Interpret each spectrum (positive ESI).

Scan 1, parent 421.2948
147.0440 100 C9H7O2+
95.0855 27 C7H11+
81.0701 22 C6H9+
109.1012 21 C8H13+
83.0857 18 C6H11+
165.0545 17 C9H9O3+
97.1011 13 C7H13+
123.1166 12 C9H15+
69.0702 9 C5H9+
137.0597 9 C8H9O2+
What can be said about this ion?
The ion is C25H41O5+. Elutes at 5.9 min.

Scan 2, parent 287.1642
159.0804 100 C11H11O+
287.1647 36 C18H23O3+ precursor
185.0960 17 C13H13O+
241.1589 11 C17H21O+
171.0803 10 C12H11O+
241.1954 6
145.1011 4
143.0854 3
223.1479 3 C17H19+
199.1480 3 C15H19+
What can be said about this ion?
Level 3: related to the [M+H]+ ion of 1,4a-dimethyl-9-oxo-7-propan-2-yl-3,4,10,10a-tetrahydro-2H-phenanthrene-1-carboxylic acid, CC(C)c1ccc2c(c1)C(=O)CC1C(C)(C(=O)O)CCCC21C, with -C2H4 (-28.0313 Da). So [M+H]+ of C18H22O3. The link is tentative. Elutes at 5.4 min.

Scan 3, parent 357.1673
357.1667 100 C19H26NaO5+ precursor
325.1407 43 C18H22NaO4+
137.0595 7 C8H9O2+
233.0807 4 C13H13O4+
339.1923 4
297.1846 3
187.0750 3 C12H11O2+
205.0859 3 C12H13O3+
151.0391 2 C8H7O3+
297.1479 2
What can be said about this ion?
Ion C19H26NaO5+, likely [M+Na]+ of C19H26O5; structure open. Elutes at 5.1 min.

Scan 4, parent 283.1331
237.1273 100 C17H17O+
255.1378 78 C17H19O2+
222.1038 23 C16H14O+•
283.1331 21 C18H19O3+ precursor
239.1429 18 C17H19O+
85.0649 18 C5H9O+
209.1323 17 C16H17+
265.1585 14
241.1221 14 C16H17O2+
195.1166 12 C15H15+
Identity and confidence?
The ion is C18H19O3+. Elutes at 5.7 min.

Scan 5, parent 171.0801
171.0803 100 C12H11O+ precursor
143.0854 25 C11H11+
128.0619 18 C10H8+•
156.0934 3
129.0697 3 C10H9+
115.0541 2 C9H7+
145.0645 1 C10H9O+
141.0697 1 C11H9+
153.0696 1
155.0603 1
Identity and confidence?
The ion is C12H11O+. Elutes at 6.1 min.

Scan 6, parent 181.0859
121.0648 100 C8H9O+
149.0597 56 C9H9O2+
93.0699 53 C7H9+
181.0857 22 C10H13O3+ precursor
91.0542 16 C7H7+
121.1010 10
167.0702 10
107.0855 7 C8H11+
163.1481 6
95.0491 6 C6H7O+
Annotation?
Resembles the [M+H-H2O]+ spectrum of Sinapyl alcohol (COc1cc(C=CCO)cc(OC)c1O, m/z 193.0859); the precursor differs by -C. That gives C10H13O3+. The formula is firmer than the structure. Elutes at 5.7 min.

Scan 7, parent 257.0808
257.0807 100 C15H13O4+ precursor
153.0181 58 C7H5O4+
131.0491 38 C9H7O+
103.0541 5 C8H7+
171.1166 5
171.0286 4
211.1478 4
105.0698 3
201.1271 3
173.0596 3 C11H9O2+
What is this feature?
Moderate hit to Pinocembrin, O=C1CC(c2ccccc2)Oc2cc(O)cc(O)c21; C15H12O4 as [M+H]+. The formula is firmer than the structure. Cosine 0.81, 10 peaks. Elutes at 5.1 min.

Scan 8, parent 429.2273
187.1116 100 C13H15O+
429.2254 24 C25H33O6+ precursor
269.1897 12 C19H25O+
315.1953 10 C20H27O3+
69.0338 5 C4H5O+
199.1115 5 C14H15O+
87.0441 4 C4H7O2+
227.1432 3
213.1271 2
173.1322 2
What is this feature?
Ion formula probably C25H33O6+. Elutes at 6.0 min.

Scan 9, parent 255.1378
213.0910 100 C14H13O2+
255.1380 49 C17H19O2+ precursor
213.1255 24
171.0803 21 C12H11O+
185.0960 6 C13H13O+
55.0183 5 C3H3O+
185.1324 3
199.1117 3
199.1481 3
195.1168 3
Best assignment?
The ion is C17H19O2+. Elutes at 5.2 min.

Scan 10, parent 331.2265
331.2268 100 C21H31O3+ precursor
271.2055 94 C19H27O+
253.1950 47 C19H25+
285.1847 32 C19H25O2+
175.1116 24 C12H15O+
215.1430 24 C15H19O+
149.0960 21 C10H13O+
123.1168 20 C9H15+
229.1224 19
197.1324 17 C15H17+
What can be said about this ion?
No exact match. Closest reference: 7-hydroxy-1,4a-dimethyl-9-oxo-7-propan-2-yl-2,3,4,4b,5,6,10,10a-octahydrophenanthrene-1-carboxylic acid, CC(C)C1(O)C=C2C(=O)CC3C(C)(C(=O)O)CCCC3(C)C2CC1 ([M+H-H2O]+ 317.2111), shifted by +14.0157 (+CH2). That gives C21H31O3+. Treat the relationship as a lead only. Elutes at 5.8 min.

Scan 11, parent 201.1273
201.1271 100 C14H17O+ precursor
183.1166 26 C14H15+
159.0803 23 C11H11O+
131.0854 19
173.1323 18 C13H17+
145.1010 18
173.0960 12 C12H13O+
69.0338 11 C4H5O+
105.0698 10 C8H9+
155.0854 9 C12H11+
Best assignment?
Level 3: related to the [M+H-H2O]+ ion of 8a-methyl-3,5-dimethylidene-dodecahydronaphtho[2,3-b]furan-2-one, C=C1C(=O)OC2CC3(C)CCCC(=C)C3CC12, with -CH2 (-14.0157 Da). That gives C14H17O+. Treat the relationship as a lead only. Elutes at 5.4 min.

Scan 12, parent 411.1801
323.1276 100 C20H19O4+
291.1014 48 C19H15O3+
263.1066 19 C18H15O2+
276.0778 10 C18H12O3+•
231.0805 9 C17H11O+
293.0803 9 C18H13O4+
71.0494 8 C4H7O+
308.1044 8
393.1668 7
137.0596 7 C8H9O2+
Annotation?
The ion is C24H27O6+. Elutes at 5.4 min.

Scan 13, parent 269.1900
269.1898 100 C19H25O+ precursor
209.1325 18 C16H17+
95.0855 15 C7H11+
213.1272 15 C15H17O+
227.1434 13 C16H19O+
161.0960 12 C11H13O+
81.0700 12 C6H9+
251.1792 12 C19H23+
187.1117 10 C13H15O+
241.1950 10 C18H25+
What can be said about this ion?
Level 3: related to the [M+H-2H2O]+ ion of 7-hydroxy-10-(hydroxymethyl)-4,8,11,15-tetramethylbicyclo[11.2.0]pentadeca-4,8,14-trien-6-one, CC1=CC(=O)C(O)C(C)=CC(CO)C(C)CC2C=C(C)C2CC1, with -CH2 (-14.0157 Da). Ion formula C19H25O+. The formula is firmer than the structure. Elutes at 6.0 min.

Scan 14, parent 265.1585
265.1584 100 C19H21O+ precursor
223.1119 49 C16H15O+
222.1040 29 C16H14O+•
195.1168 21 C15H15+
223.1471 20 C17H19+
95.0855 18 C7H11+
250.1351 17 C18H18O+•
81.0700 15 C6H9+
181.1009 14 C14H13+
208.0884 10 C15H12O+•
What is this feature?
The ion is C19H21O+. Elutes at 5.2 min.

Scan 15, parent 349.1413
349.1412 100 C20H22NaO4+ precursor
321.1462 21 C19H22NaO3+
285.1850 16
187.1481 13 C14H19+
303.1951 12
331.1902 7
233.1536 7
215.1430 5 C15H19O+
145.1011 4
257.1896 4
Which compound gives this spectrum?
The ion is C20H22NaO4+. Another ion of the same compound would help confirm this. Elutes at 4.8 min.

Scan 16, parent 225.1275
155.0855 100 C12H11+
225.1278 74 C16H17O+ precursor
207.1168 33 C16H15+
169.1011 26 C13H13+
183.1168 24 C14H15+
192.0933 17 C15H12+•
181.1011 10 C14H13+
197.1325 7 C15H17+
183.0808 7 C13H11O+
197.0960 5 C14H13O+
Annotation?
The ion is C16H17O+. Elutes at 4.9 min.

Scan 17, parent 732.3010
137.0596 100 C8H9O2+
271.0963 14 C16H15O4+
163.0751 11 C10H11O2+
131.0491 9 C9H7O+
475.1741 6 C28H27O7+
265.0860 6 C17H13O3+
297.1117 6 C18H17O4+
189.0907 5 C12H13O2+
187.0751 5 C12H11O2+
493.1841 4 C28H29O8+
What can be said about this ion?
Ion C40H46NO12+, likely [M+NH4]+ of C40H42O12; structure open. Likely class: Furanoid lignans. Elutes at 5.1 min.

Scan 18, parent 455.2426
391.2256 100 C26H31O3+
173.1324 73 C13H17+
455.2368 47
257.1169 44 C16H17O3+
109.1011 37 C8H13+
95.0855 33 C7H11+
133.1012 29
81.0701 29 C6H9+
107.0854 27 C8H11+
187.1114 27 C13H15O+
Which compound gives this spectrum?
The ion is C27H35O6+. Elutes at 6.3 min.

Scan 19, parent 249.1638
207.1167 100 C16H15+
249.1640 60 C19H21+ precursor
179.0854 26 C14H11+
192.0932 18 C15H12+•
206.1089 17 C16H14+•
165.0697 9 C13H9+
193.1012 7 C15H13+
178.0774 6
191.0855 4
221.1331 3
What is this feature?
The ion is C19H21+. Elutes at 5.9 min.

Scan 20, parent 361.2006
301.1797 100 C19H25O3+
283.1692 17 C19H23O2+
213.1272 15 C15H17O+
361.1981 15 C21H29O5+ precursor
329.1746 15 C20H25O4+
201.0908 14 C13H13O2+
343.1904 13 C21H27O4+
255.1743 11 C18H23O+
219.1017 11 C13H15O3+
241.1221 9 C16H17O2+
What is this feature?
The ion is C21H29O5+. Likely class: Prenol lipids. Elutes at 5.3 min.

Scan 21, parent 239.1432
169.1011 100 C13H13+
239.1430 75 C17H19O+ precursor
221.1325 23 C17H17+
197.1324 19 C15H17+
206.1088 17 C16H14+•
183.1167 12 C14H15+
155.0855 7 C12H11+
195.1168 7 C15H15+
141.0697 6 C11H9+
197.0961 6 C14H13O+
Identity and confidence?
The ion is C17H19O+. Elutes at 6.2 min.

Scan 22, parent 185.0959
185.0960 100 C13H13O+ precursor
129.0698 43 C10H9+
157.1012 24 C12H13+
142.0777 20 C11H10+•
143.0855 19 C11H11+
128.0619 6 C10H8+•
117.0698 5 C9H9+
115.0541 4 C9H7+
91.0541 3 C7H7+
105.0698 3 C8H9+
Identity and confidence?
The ion is C13H13O+. Possibly formed in the source. Elutes at 5.4 min.

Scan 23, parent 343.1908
137.0596 100 C8H9O2+
283.1690 96 C19H23O2+
343.1881 78 C21H27O4+ precursor
187.1116 72 C13H15O+
283.2051 55
175.0753 43 C11H11O2+
201.0908 38 C13H13O2+
97.0648 32 C6H9O+
213.1273 25 C15H17O+
227.1429 19 C16H19O+
Best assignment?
Ion formula probably C21H27O4+. Elutes at 5.8 min.

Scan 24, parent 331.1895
331.1891 100 C20H27O4+ precursor
285.1848 31 C19H25O2+
163.0753 16 C10H11O2+
267.1742 15 C19H23O+
229.1224 14 C15H17O2+
313.1795 13 C20H25O3+
271.2050 12
203.1064 12 C13H15O2+
215.1430 8 C15H19O+
257.1895 7 C18H25O+
Which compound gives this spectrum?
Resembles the [M+H-H2O]+ spectrum of 7-hydroxy-1,4a-dimethyl-9-oxo-7-propan-2-yl-2,3,4,4b,5,6,10,10a-octahydrophenanthrene-1-carboxylic acid (CC(C)C1(O)C=C2C(=O)CC3C(C)(C(=O)O)CCCC3(C)C2CC1, m/z 317.2111); the precursor differs by +O -H2. That gives C20H27O4+. The scaffold is a hypothesis. Elutes at 5.7 min.

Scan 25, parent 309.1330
179.0339 100 C9H7O4+
193.0496 81 C10H9O4+
259.0965 68 C15H15O4+
55.0548 59 C4H7+
177.0546 48 C10H9O3+
277.1084 47
291.1234 47 C16H19O5+
101.0597 41 C5H9O2+
161.0234 39 C9H5O3+
99.0805 33 C6H11O+
Which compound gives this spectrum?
Ion C16H21O6+, likely [M+H]+ of C16H20O6; structure open. Elutes at 4.9 min.

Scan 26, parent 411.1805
411.1786 100 C24H27O6+ precursor
137.0597 28 C8H9O2+
365.1745 18 C23H25O4+
175.0754 13 C11H11O2+
151.0390 7 C8H7O3+
189.0546 7 C11H9O3+
185.0959 7 C13H13O+
189.0904 5 C12H13O2+
131.0491 4 C9H7O+
257.0809 4 C15H13O4+
What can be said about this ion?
The ion is C24H27O6+. Elutes at 4.8 min.

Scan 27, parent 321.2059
321.2059 100 C19H29O4+ precursor
161.1325 60 C12H17+
229.1952 49 C17H25+
275.2008 49 C18H27O2+
149.1325 46 C11H17+
145.1011 33
247.2056 31
107.0855 31 C8H11+
167.1066 30 C10H15O2+
257.1900 27 C18H25O+
Best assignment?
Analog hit: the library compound | C=C1CCC2C(C)(C(=O)O)CCCC2(C)C1CCC(=CCO)CO | [M+H-H2O]+ | delta +1.9793 | +O -CH2. That gives C19H29O4+. The scaffold is a hypothesis. Elutes at 5.0 min.

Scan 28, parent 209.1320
209.1325 100 C16H17+ precursor
167.0854 28 C13H11+
181.1010 20 C14H13+
194.1089 19 C15H14+•
179.0854 12 C14H11+
180.0931 8 C14H12+•
165.0698 5 C13H9+
166.0775 3 C13H10+•
81.0700 3 C6H9+
107.0856 2 C8H11+
What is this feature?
The ion is C16H17+. Possibly formed in the source. Elutes at 6.1 min.

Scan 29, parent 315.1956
315.1951 100 C20H27O3+ precursor
269.1897 57 C19H25O+
251.1795 22 C19H23+
213.1275 21 C15H17O+
297.1844 18 C20H25O2+
159.1169 17
241.1949 17 C18H25+
257.1536 15
259.1688 15
107.0855 12 C8H11+
What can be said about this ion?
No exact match. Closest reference: 7-hydroxy-1,4a-dimethyl-9-oxo-7-propan-2-yl-2,3,4,4b,5,6,10,10a-octahydrophenanthrene-1-carboxylic acid, CC(C)C1(O)C=C2C(=O)CC3C(C)(C(=O)O)CCCC3(C)C2CC1 ([M+H-H2O]+ 317.2111), shifted by -2.0157 (-H2). Ion formula C20H27O3+. Treat the relationship as a lead only. Elutes at 5.0 min.

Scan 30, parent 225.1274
225.1274 100 C16H17O+ precursor
155.0854 24 C12H11+
207.1167 18 C16H15+
210.1037 16 C15H14O+•
197.0960 11 C14H13O+
183.0804 10 C13H11O+
197.1324 9 C15H17+
169.1012 7 C13H13+
196.0881 6 C14H12O+•
183.1166 6 C14H15+
Best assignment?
The ion is C16H17O+. Elutes at 5.5 min.

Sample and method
Source given for the study: environmental samples
MS platform: Q Exactive
Study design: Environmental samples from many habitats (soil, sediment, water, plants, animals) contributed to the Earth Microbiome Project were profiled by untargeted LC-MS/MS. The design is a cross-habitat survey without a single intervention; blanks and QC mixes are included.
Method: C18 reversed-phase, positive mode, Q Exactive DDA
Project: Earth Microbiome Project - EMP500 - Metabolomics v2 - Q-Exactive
